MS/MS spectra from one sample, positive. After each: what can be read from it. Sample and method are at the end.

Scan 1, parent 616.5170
55.0547:10[C4H7+] 67.0546:38[C5H7+] 69.0702:30[C5H9+] 81.0701:81[C6H9+] 83.0857:29[C6H11+] 93.0700:15[C7H9+] 95.0857:84[C7H11+] 97.1013:35[C7H13+] 105.0701:9[C8H9+] 107.0858:16[C8H11+] 109.1015:54[C8H13+] 111.1171:16[C8H15+] 119.0859:13[C9H11+] 121.1016:37 123.1172:34[C9H15+] 133.1017:20[C10H13+] 135.1173:35[C10H15+] 137.1330:21[C10H17+] 139.1123:10[C9H15O+] 147.1173:24[C11H15+] 149.1328:12[C11H17+] 151.1121:10[C10H15O+] 151.1484:11[C11H19+] 161.1326:24[C12H17+] 165.1277:13[C11H17O+] 179.1435:12[C12H19O+] 217.1954:34[C16H25+] 235.2059:33[C16H27O+] 243.2110:12[C18H27+] 253.2165:18[C16H29O2+] 261.2216:29[C18H29O+] 279.2322:100[C18H31O2+] 280.2355:20 285.2427:23[C17H33O3+] 297.2427:46[C18H33O3+] 298.2461:10
Call: Likely formula C35H66O7 ([M+NH4]+, ion C35H70NO7+). tR 339 s.

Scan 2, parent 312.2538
55.0548:10[C4H7+] 57.0705:14[C4H9+] 58.0293:10[C2H4NO+] 62.0606:100[C2H8NO+] 67.0547:19[C5H7+] 69.0703:15[C5H9+] 70.0656:37[C4H8N+] 71.0860:12[C5H11+] 81.0702:40[C6H9+] 83.0858:17[C6H11+] 84.0447:16[C4H6NO+] 85.1014:6[C6H13+] 93.0701:10[C7H9+] 95.0858:33[C7H11+] 97.1015:10[C7H13+] 107.0859:8[C8H11+] 109.1016:14[C8H13+] 121.1017:10 123.1173:11[C9H15+] 133.1017:5[C10H13+] 135.1174:9[C10H15+] 140.1441:71[C9H18N+] 141.1475:6 149.1329:6[C11H17+] 156.1023:10[C8H14NO2+] 168.1751:9[C11H22N+] 170.1181:7[C9H16NO2+] 180.1389:14[C11H18NO+] 182.1913:7[C12H24N+] 185.0970:7 198.1499:64[C11H20NO2+] 199.1535:8 252.2326:41[C16H30NO+ loss of C2H4O2] 253.2362:9 297.2795:10 312.2538:32[C18H34NO3+ (precursor)]
Call: Tentative composition C18H34NO3+. tR 338 s.

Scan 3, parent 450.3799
55.0548:11[C4H7+] 57.0341:50[C3H5O+] 57.0704:20[C4H9+] 67.0547:26[C5H7+] 69.0703:31[C5H9+] 71.0860:18[C5H11+] 75.0444:81[C3H7O2+] 81.0702:66[C6H9+] 82.0735:4 83.0858:54[C6H11+] 84.0891:4 85.1015:9[C6H13+] 93.0549:9[C3H9O3+] 95.0858:100[C7H11+] 96.0891:8 97.1015:84[C7H13+] 98.1048:6 103.0393:13[C4H7O3+] 109.1016:60[C8H13+] 110.0816:24 110.1050:5 111.1172:45[C8H15+] 112.1206:4 123.1173:36[C9H15+] 124.1208:4 125.1331:13[C9H17+] 137.1332:20[C10H17+] 139.1488:3 151.1486:9[C11H19+] 153.1643:3 165.1643:4 249.2582:20 250.2617:4 267.2688:18 268.2721:4 341.3056:3
Call: Likely formula C24H48O6 ([M+NH4]+, ion C24H52NO6+). tR 326 s.

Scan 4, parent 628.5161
55.0548:8[C4H7+] 67.0547:50[C5H7+] 69.0703:16[C5H9+] 71.0496:8[C4H7O+] 79.0545:10[C6H7+] 81.0702:94[C6H9+] 83.0858:20[C6H11+] 85.0650:11[C5H9O+] 93.0701:21[C7H9+] 95.0857:92[C7H11+] 97.1014:21[C7H13+] 105.0702:8[C8H9+] 107.0859:22[C8H11+] 109.1016:64[C8H13+] 119.0860:13[C9H11+] 121.1017:38 123.1173:39[C9H15+] 131.0861:8[C10H11+] 133.1018:17[C10H13+] 135.1174:35[C10H15+] 137.1332:18[C10H17+] 145.1017:9[C11H13+] 147.1174:22[C11H15+] 149.1329:13[C11H17+] 159.1171:8[C12H15+] 161.1328:21[C12H17+] 165.1279:13[C11H17O+] 173.1178:16[C9H17O3+] 173.1330:8[C13H17+] 179.1436:13[C12H19O+] 243.2112:16[C18H27+] 261.2218:32[C18H29O+] 277.2167:15[C18H29O2+] 279.2324:100[C18H31O2+] 280.2357:16 297.2430:40[C18H33O3+]
Call: The ion is C36H70NO7+. tR 333 s.

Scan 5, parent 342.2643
55.0185:32[C3H3O+] 55.0549:23[C4H7+] 57.0341:11[C3H5O+] 57.0705:14[C4H9+] 67.0547:27[C5H7+] 69.0703:32[C5H9+] 71.0860:14[C5H11+] 75.0445:14[C3H7O2+] 76.0397:25 79.0546:8[C6H7+] 81.0702:48[C6H9+] 83.0858:30[C6H11+] 86.0603:18 91.0545:9[C7H7+] 93.0702:15[C7H9+] 95.0494:8[C6H7O+] 95.0858:64[C7H11+] 97.1015:46[C7H13+] 100.0760:11 107.0858:12[C8H11+] 109.1017:35[C8H13+] 111.1173:15[C8H15+] 119.0861:12[C9H11+] 121.1017:16 123.1174:15[C9H15+] 125.0967:100[C8H13O+] 126.1001:10 133.1018:12[C10H13+] 135.1175:12[C10H15+] 137.0968:12[C9H13O+] 149.1331:9[C11H17+] 151.1123:22[C10H15O+] 177.1281:12[C12H17O+] 257.1904:9[C18H25O+ loss of CH11NO3] 275.2012:22[C18H27O2+ loss of CH9NO2] 307.2273:12[C19H31O3+ loss of H2O + NH3]
Call: The ion is C19H36NO4+. tR 327 s.

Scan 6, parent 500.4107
81.0702:33[C6H9+] 93.0701:17[C7H9+] 95.0857:100[C7H11+] 107.0858:41[C8H11+] 109.1015:63[C8H13+] 111.0808:39[C7H11O+] 119.0860:28[C9H11+] 121.1016:44 123.1173:27[C9H15+] 133.1018:34[C10H13+] 135.1174:48[C10H15+] 139.1124:17[C9H15O+] 147.1173:28[C11H15+] 149.1329:41[C11H17+] 159.1171:18[C12H15+] 161.1327:42[C12H17+] 163.1484:62[C12H19+] 175.1487:36[C13H19+] 177.1643:34[C13H21+] 187.1489:17[C14H19+] 189.1645:36[C14H21+] 191.1801:19[C14H23+] 195.1753:19[C13H23O+] 201.1647:29[C15H21+] 203.1801:56[C15H23+] 207.1750:20[C14H23O+] 215.1799:34[C16H23+] 217.1955:28[C16H25+] 219.1747:23[C15H23O+] 221.1904:26[C15H25O+] 229.1955:32[C17H25+] 233.1904:20[C16H25O+] 247.2060:31[C17H27O+] 423.3629:50[C30H47O+ loss of C2H7NO2] 424.3663:20 441.3736:38[C30H49O2+ loss of C2H5NO]
Call: Tentative composition C32H54NO3+. tR 329 s.

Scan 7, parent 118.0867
55.0548:16[C4H7+ loss of CH5NO2] 56.0501:12[C3H6N+ loss of C2H6O2] 58.0657:6[C3H8N+ loss of C2H4O2] 59.0497:3[C3H7O+ loss of C2H5NO] 59.0735:8 70.0656:1 71.0689:1 72.0812:16[C4H10N+ loss of CH2O2] 73.0845:1 74.0604:2[C3H8NO+ loss of C2H4O] 82.0654:1 83.0494:6[C5H7O+ loss of H2O + NH3] 87.0443:1 100.0760:10[C5H10NO+ loss of H2O] 101.0600:33[C5H9O2+ loss of NH3] 102.0553:1 102.0633:2 118.0867:100[C5H12NO2+ (precursor)]
Call: The ion is C5H12NO2+. Class: Fatty Acyls. tR 336 s.

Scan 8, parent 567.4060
67.0547:20[C5H7+] 69.0703:19[C5H9+] 81.0702:54[C6H9+] 83.0858:18[C6H11+] 85.0287:22[C4H5O2+] 93.0701:23[C7H9+] 95.0858:100[C7H11+] 97.1014:20[C7H13+] 101.0236:25[C4H5O3+] 105.0703:18[C8H9+] 107.0859:39[C8H11+] 109.1016:55[C8H13+] 111.0808:29[C7H11O+] 119.0860:31[C9H11+] 121.1017:43 123.1173:30[C9H15+] 127.0395:27[C6H7O3+] 133.1018:36[C10H13+] 135.1174:36[C10H15+] 145.0501:42[C6H9O4+] 145.1018:15[C11H13+] 147.1175:28[C11H15+] 149.1330:25[C11H17+] 159.1172:20[C12H15+] 161.1328:31[C12H17+] 163.1485:22[C12H19+] 175.1487:20[C13H19+] 177.1644:29[C13H21+] 187.1490:18[C14H19+] 189.1646:30[C14H21+] 201.1648:60[C15H21+] 203.1802:41[C15H23+] 215.1799:19[C16H23+] 217.1956:28[C16H25+] 423.3630:70[C30H47O+] 424.3663:24
Call: The ion is C36H55O5+. tR 337 s.

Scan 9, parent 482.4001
81.0701:34[C6H9+] 95.0857:100[C7H11+] 107.0858:44[C8H11+] 109.1015:68[C8H13+] 111.0808:44[C7H11O+] 119.0860:31[C9H11+] 121.1016:48 123.1173:30[C9H15+] 133.1017:35[C10H13+] 135.1174:52[C10H15+] 139.1124:18[C9H15O+] 147.1173:30[C11H15+] 149.1329:45[C11H17+] 159.1171:21[C12H15+] 161.1327:41[C12H17+] 163.1484:73[C12H19+] 173.1331:18[C13H17+] 175.1487:39[C13H19+] 177.1643:34[C13H21+] 187.1489:19[C14H19+] 189.1645:38[C14H21+] 191.1801:21[C14H23+] 195.1753:19[C13H23O+] 201.1647:32[C15H21+] 203.1801:61[C15H23+] 207.1750:20[C14H23O+] 215.1799:37[C16H23+] 217.1955:25[C16H25+] 219.1747:23[C15H23O+] 221.1904:26[C15H25O+] 229.1955:32[C17H25+] 233.1904:22[C16H25O+] 247.2060:29[C17H27O+] 423.3629:51[C30H47O+ loss of C2H5NO] 424.3662:20 441.3735:38[C30H49O2+ loss of C2H3N]
Call: The ion is C32H52NO2+. This ion alone may not settle the call. tR 329 s.

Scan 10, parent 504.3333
67.0547:4 69.0703:5[C5H9+] 81.0702:17[C6H9+] 93.0701:8[C7H9+] 95.0858:22[C7H11+] 97.1015:3 105.0703:4 107.0859:9[C8H11+] 109.1016:14[C8H13+] 119.0860:5[C9H11+] 121.1017:10 123.1173:11[C9H15+] 133.1018:6[C10H13+] 135.1175:7[C10H15+] 145.1018:3 147.1174:5[C11H15+] 149.1330:4[C11H17+] 151.0759:5[C9H11O2+] 151.1122:7[C10H15O+] 159.1171:4 161.1329:3 163.1484:3 169.0864:4 175.1489:3 181.0866:4[C10H13O3+] 195.1027:4[C11H15O3+] 197.0819:100[C10H13O4+] 198.0852:12 219.1023:4[C13H15O3+] 223.0970:3 231.1021:6[C14H15O3+] 235.0971:4 237.1127:9[C13H17O4+] 245.1177:2 251.1286:3 463.3184:3
Call: The ion is C29H46NO6+. tR 335 s.

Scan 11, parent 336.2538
55.0548:16[C4H7+] 57.0705:25[C4H9+] 58.0293:24[C2H4NO+] 67.0547:31[C5H7+] 69.0704:25[C5H9+] 70.0656:27[C4H8N+] 71.0860:17[C5H11+] 74.0604:19[C3H8NO+] 79.0546:28[C6H7+] 81.0702:45[C6H9+] 82.0655:16[C5H8N+] 83.0859:19[C6H11+] 84.0811:52[C5H10N+] 89.0599:32 91.0545:17[C7H7+] 93.0701:25[C7H9+] 94.0654:41[C6H8N+] 95.0858:53[C7H11+] 96.0811:16[C6H10N+] 97.1015:17[C7H13+] 105.0703:26[C8H9+] 107.0859:43[C8H11+] 109.1016:26[C8H13+] 119.0860:24[C9H11+] 121.1017:25 123.1175:15[C9H15+] 124.1128:25[C8H14N+] 126.0668:21 133.1017:15[C10H13+] 135.1174:17[C10H15+] 151.0971:21 198.1499:40[C11H20NO2+] 238.1808:25[C14H24NO2+ loss of C6H10O] 278.2120:17[C17H28NO2+ loss of C3H6O] 318.2433:16[C20H32NO2+ loss of H2O] 336.2544:100[C20H34NO3+ (precursor)]
Call: The ion is C20H34NO3+. tR 335 s.

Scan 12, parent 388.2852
57.0705:2 67.0547:2 69.0704:15[C5H9+] 81.0702:3 83.0859:1 84.0810:1 93.0701:2 95.0858:4[C7H11+] 97.1016:1 107.0859:2 109.1017:2 119.0861:1 121.0654:3 121.1018:2 123.0809:2 133.0655:5[C9H9O+] 133.1019:1 145.1018:1 165.0915:3 166.0503:2 173.1333:1 182.1548:4 208.0977:7[C11H14NO3+] 210.1497:2 226.1443:2 264.1601:100[C15H22NO3+] 265.1634:18 295.2430:1 302.2122:3 304.2279:4[C19H30NO2+ loss of C5H8O] 318.2073:2 320.2227:17[C19H30NO3+ loss of C5H8] 321.2263:4 332.2227:12[C20H30NO3+ loss of C4H8] 333.2263:2 388.2865:6[C24H38NO3+ (precursor)]
Call: Likely formula C24H37NO3 ([M+H]+, ion C24H38NO3+). Class: Prenol lipids. tR 328 s.

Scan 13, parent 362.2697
57.0705:10[C4H9+] 58.0293:9[C2H4NO+] 67.0547:19[C5H7+] 69.0703:18[C5H9+] 70.0656:10[C4H8N+] 71.0860:11[C5H11+] 75.0445:11[C3H7O2+] 79.0545:14[C6H7+] 81.0702:36[C6H9+] 83.0858:11[C6H11+] 91.0544:13[C7H7+] 93.0701:24[C7H9+] 94.0654:15[C6H8N+] 95.0857:25[C7H11+] 105.0702:12[C8H9+] 107.0859:16[C8H11+] 109.0653:8[C7H9O+] 109.1016:18[C8H13+] 119.0861:16[C9H11+] 121.1017:16 123.0809:17[C8H11O+] 123.1173:10[C9H15+] 126.1283:9[C8H16N+] 131.0863:10[C10H11+] 133.1018:10[C10H13+] 135.1175:9[C10H15+] 142.0869:10[C7H12NO2+] 147.1173:8[C11H15+] 149.1330:15[C11H17+] 152.0711:27[C8H10NO2+] 179.1437:100[C12H19O+] 182.1184:8[C10H16NO2+] 208.1340:57[C12H18NO2+] 344.2592:9[C22H34NO2+ loss of H2O] 345.3269:13 362.2700:49[C22H36NO3+ (precursor)]
Call: The ion is C22H36NO3+. tR 338 s.

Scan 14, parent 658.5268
57.0705:16[C4H9+] 67.0547:64[C5H7+] 69.0703:20[C5H9+] 71.0860:20[C5H11+] 79.0546:29[C6H7+] 81.0702:89[C6H9+] 83.0858:25[C6H11+] 85.0651:22[C5H9O+] 89.0599:52 91.0544:16[C7H7+] 93.0701:55[C7H9+] 95.0858:80[C7H11+] 97.1015:28[C7H13+] 105.0702:18[C8H9+] 107.0859:63[C8H11+] 109.1016:72[C8H13+] 119.0861:22[C9H11+] 121.1017:81 123.1174:21[C9H15+] 125.0967:32[C8H13O+] 131.0862:17[C10H11+] 133.0866:27 133.1018:31[C10H13+] 135.1175:100[C10H15+] 145.1018:19[C11H13+] 147.1174:28[C11H15+] 149.1330:35[C11H17+] 159.1173:20[C12H15+] 161.1329:19[C12H17+] 173.1331:15[C13H17+] 259.2062:33[C18H27O+] 277.2168:95[C18H29O2+] 278.2203:17 279.2327:31[C18H31O2+] 295.2274:40[C18H31O3+] 327.2536:34[C19H35O4+]
Call: Likely formula C37H68O8 ([M+NH4]+, ion C37H72NO8+). tR 332 s.

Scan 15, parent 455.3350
81.0702:1 93.0701:1 95.0857:2[C7H11+] 105.0703:1 107.0859:1 109.1016:2 115.0370:43[C3H8NaO3+] 116.0404:1 119.0860:1 121.1017:2 123.1173:1 133.1018:1 135.1174:1 145.1018:1 147.1174:1 149.1329:1 159.1173:1 161.1328:1 163.1484:1 173.1330:1 175.1488:1 177.1645:1 187.1488:1 189.1646:1 201.1649:1 203.1802:1 215.1800:1 229.1954:1 363.2876:2[C21H40NaO3+ loss of C3H8O3] 364.2913:1 421.3477:1 455.3353:100[C24H48NaO6+ (precursor)]
Call: Likely formula C24H48O6 ([M+Na]+, ion C24H48NaO6+). tR 325 s.

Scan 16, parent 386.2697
58.0293:27[C2H4NO+] 60.0449:19[C2H6NO+] 67.0547:39[C5H7+] 69.0703:21[C5H9+] 70.0656:13[C4H8N+] 79.0546:38[C6H7+] 81.0702:42[C6H9+] 82.0655:18[C5H8N+] 84.0811:41[C5H10N+] 91.0545:45[C7H7+] 93.0702:44[C7H9+] 94.0654:38[C6H8N+] 95.0858:40[C7H11+] 96.0810:18[C6H10N+] 105.0703:35[C8H9+] 107.0859:39[C8H11+] 108.0811:14[C7H10N+] 109.1017:21[C8H13+] 110.0606:13[C6H8NO+] 112.0761:15[C6H10NO+] 117.0703:26[C9H9+] 119.0860:32[C9H11+] 121.1017:20 122.0969:13[C8H12N+] 124.1127:17[C8H14N+] 129.0705:17[C10H9+] 131.0862:26[C10H11+] 133.1018:16[C10H13+] 134.0972:16[C9H12N+] 143.0861:19[C11H11+] 145.1018:21[C11H13+] 150.0919:13[C9H12NO+] 326.3060:24 368.2593:16[C24H34NO2+ loss of H2O] 372.1841:19 386.2699:100[C24H36NO3+ (precursor)]
Call: The ion is C24H36NO3+. tR 336 s.

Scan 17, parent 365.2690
57.0705:11[C4H9+] 62.0606:5 67.0547:3 69.0703:5[C5H9+] 71.0860:3 79.0546:2 81.0702:5[C6H9+] 83.0858:2 85.0651:9[C5H9O+] 93.0702:3 95.0858:5[C7H11+] 97.0651:2 107.0859:4 109.0652:5[C7H9O+] 109.1017:2 121.1017:2 135.1175:7[C10H15+] 138.0558:2 153.1279:3 165.1279:1 167.1434:1 179.1437:4 186.0768:2 193.1234:18[C12H17O2+] 194.1266:3 205.1596:4 217.1440:4[C11H21O4+] 263.2012:100[C17H27O2+] 264.2046:22 265.2071:1 307.2639:2 319.2639:2 326.3061:3 347.2589:21[C22H35O3+ loss of H2O] 348.2622:6 365.2691:5[C22H37O4+ (precursor)]
Call: The ion is C22H37O4+. tR 334 s.

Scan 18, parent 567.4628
55.0548:17[C4H7+] 67.0547:48[C5H7+] 69.0703:41[C5H9+] 79.0545:13[C6H7+] 81.0702:94[C6H9+] 83.0858:38[C6H11+] 91.0544:11[C7H7+] 93.0701:23[C7H9+] 95.0858:100[C7H11+] 97.0651:11[C6H9O+] 97.1015:38[C7H13+] 105.0702:13[C8H9+] 107.0859:25[C8H11+] 109.1016:60[C8H13+] 111.1172:15[C8H15+] 119.0861:17[C9H11+] 121.1017:45 123.1173:33[C9H15+] 133.1018:25[C10H13+] 135.1175:42[C10H15+] 137.1332:19[C10H17+] 147.1174:29[C11H15+] 149.1329:15[C11H17+] 161.1328:30[C12H17+] 165.0915:19[C10H13O2+] 165.1279:14[C11H17O+] 179.1437:13[C12H19O+] 217.1956:23[C16H25+] 235.2062:22[C16H27O+] 243.2112:13[C18H27+] 253.2168:21[C16H29O2+] 261.2219:29[C18H29O+] 279.2325:72[C18H31O2+] 280.2358:15 297.2430:16[C18H33O3+] 567.4634:17[C34H63O6+ (precursor)]
Call: Tentative composition C34H63O6+. tR 326 s.

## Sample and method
Source: Mus musculus
Instrument: Q-Exactive
Sample: material: feces
Dataset: assorted dataset
